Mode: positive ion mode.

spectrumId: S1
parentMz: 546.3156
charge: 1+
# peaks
74.0602,44 (C3H8NO+)
84.0446,31 (C4H6NO+)
86.0966,93 (C5H12N+)
101.0712,26 (C4H9N2O+)
102.0552,37 (C4H8NO2+)
132.1023,17 (C6H14NO2+)
145.0975,100 (C6H13N2O2+)
173.0925,75 (C7H13N2O3+)
302.1350,65 (C12H20N3O6+)
415.2199,26 (C18H31N4O7+)
Result: Likely formula C24H43N5O9 ([M+H]+, ion C24H44N5O9+). Likely class: Carboxylic acids and derivatives. Estimated probability 0.91. RT = 247 s

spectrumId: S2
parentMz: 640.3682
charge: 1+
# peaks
70.0653,100 (C4H8N+)
86.0966,10 (C5H12N+)
173.1288,9 (C8H17N2O2+)
183.1495,7 (C10H19N2O+)
211.1438,5 (C11H19N2O2+)
213.0873,4 (C9H13N2O4+)
230.1139,41 (C9H16N3O4+)
298.1766,5
411.2598,3
440.2509,15 (C20H34N5O6+)
Result: Likely formula C29H49N7O9 ([M+H]+, ion C29H50N7O9+). Likely class: Peptidomimetics. Estimated probability 0.99. RT = 248 s

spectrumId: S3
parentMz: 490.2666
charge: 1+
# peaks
70.0653,100 (C4H8N+)
83.0605,17 (C4H7N2+)
84.0446,30 (C4H6NO+)
86.0966,74 (C5H12N+)
120.0810,30 (C8H10N+)
186.0917,25 (C12H12NO+)
215.1393,99 (C10H19N2O3+)
230.1286,17 (C13H16N3O+)
231.1135,14 (C13H15N2O2+)
248.1395,13 (C13H18N3O2+)
Result: Likely formula C24H35N5O6 ([M+H]+, ion C24H36N5O6+). Likely class: Polypeptides. Estimated probability 0.98. RT = 248 s.
Ranked candidates for C24H35N5O6 [M+H]+: CC(C)C(NC(=O)C1CCCN1C(=O)C(Cc1ccccc1)NC(=O)C(N)CCC(N)=O)C(=O)O (in silico) 22%; none of these 78%

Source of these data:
Species: Homo sapiens
Mass spectrometer: Q Exactive
Treatment: before Trikafta
Clinical group: cystic fibrosis
Data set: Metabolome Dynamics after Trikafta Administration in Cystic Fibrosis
